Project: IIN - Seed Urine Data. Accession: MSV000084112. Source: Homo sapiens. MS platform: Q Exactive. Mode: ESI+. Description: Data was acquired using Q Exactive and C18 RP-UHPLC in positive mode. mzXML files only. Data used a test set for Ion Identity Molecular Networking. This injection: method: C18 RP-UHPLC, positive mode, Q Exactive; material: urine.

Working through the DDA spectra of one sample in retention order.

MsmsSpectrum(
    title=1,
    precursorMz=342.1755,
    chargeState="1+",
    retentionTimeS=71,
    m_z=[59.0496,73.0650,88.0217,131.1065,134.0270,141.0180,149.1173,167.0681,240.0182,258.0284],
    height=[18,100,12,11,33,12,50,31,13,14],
    ann=["C3H7O+","C4H9O+","","C7H15O2+","","C6H5O4+","C7H17O3+","","",""]
)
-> C13H28NO9+; most likely C13H24O9 as [M+NH4]+. No structure assigned. Confidence 0.97.

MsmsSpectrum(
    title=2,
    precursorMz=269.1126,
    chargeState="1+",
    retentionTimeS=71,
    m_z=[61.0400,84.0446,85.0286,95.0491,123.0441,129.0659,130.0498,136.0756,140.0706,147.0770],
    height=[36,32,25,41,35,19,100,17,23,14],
    ann=["","C4H6NO+","C4H5O2+","C6H7O+","C7H7O2+","C5H9N2O2+","C5H8NO3+","C8H10NO+","C7H10NO2+","C5H11N2O3+"]
)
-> C12H17N2O5+; most likely C12H16N2O5 as [M+H]+. No structure assigned. Class: Carboxylic acids and derivatives. Confidence 0.98.

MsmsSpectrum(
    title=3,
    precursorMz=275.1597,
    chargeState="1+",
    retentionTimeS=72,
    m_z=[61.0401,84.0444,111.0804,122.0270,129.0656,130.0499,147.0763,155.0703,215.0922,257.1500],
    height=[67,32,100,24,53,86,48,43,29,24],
    ann=["","C4H6NO+","C7H11O+","","C5H9N2O2+","C5H8NO3+","C5H11N2O3+","C8H11O3+","C10H15O5+ (loss of C2H8N2)","C12H21N2O4+ (loss of H2O)"]
)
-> C12H23N2O5+; most likely C12H22N2O5 as [M+H]+. No structure assigned. Class: Carboxylic acids and derivatives. Confidence 0.98.
Chance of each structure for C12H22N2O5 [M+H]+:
- N(2)-(3-hydroxy-3-methylhexanoyl)-glutamine, CCCC(C)(O)CC(=O)NC(CCC(N)=O)C(=O)O: 6%
- 5-amino-2-(3-hydroxyheptanoylamino)-5-oxopentanoic acid, CCCCC(O)CC(=O)NC(CCC(N)=O)C(=O)O (in silico): 4%
- not listed: 90%

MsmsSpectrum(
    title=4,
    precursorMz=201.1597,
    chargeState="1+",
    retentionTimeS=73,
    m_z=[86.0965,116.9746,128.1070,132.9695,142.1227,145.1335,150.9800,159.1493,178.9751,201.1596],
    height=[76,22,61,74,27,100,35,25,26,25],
    ann=["C5H12N+","","C7H14NO+ (loss of C3H7NO)","","C8H16NO+ (loss of C2H5NO)","C7H17N2O+ (loss of C3H4O)","","C8H19N2O+ (loss of C2H2O)","","C10H21N2O2+ (precursor)"]
)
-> C10H21N2O2+; most likely C10H20N2O2 as [M+H]+. No structure assigned. Confidence 0.93.

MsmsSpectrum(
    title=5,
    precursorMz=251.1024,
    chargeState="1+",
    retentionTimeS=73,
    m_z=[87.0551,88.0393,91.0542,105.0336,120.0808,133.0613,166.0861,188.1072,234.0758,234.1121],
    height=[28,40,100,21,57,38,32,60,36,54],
    ann=["C3H7N2O+","C3H6NO2+","C7H7+","C7H5O+","C8H10N+","C4H9N2O3+","C9H12NO2+ (loss of C3H3NO2)","","C12H12NO4+ (loss of NH3)",""]
)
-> C12H15N2O4+; most likely C12H14N2O4 as [M+H]+. No structure assigned. Class: Carboxylic acids and derivatives. Confidence 0.96.
Chance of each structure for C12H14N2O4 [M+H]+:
- 4-amino-4-oxo-2-[(2-phenylacetyl)amino]butanoic acid, NC(=O)CC(NC(=O)Cc1ccccc1)C(=O)O: 43%
- 2-amino-4-oxo-4-[(2-phenylacetyl)amino]butanoic acid, NC(CC(=O)NC(=O)Cc1ccccc1)C(=O)O: 3%
- not listed: 54%
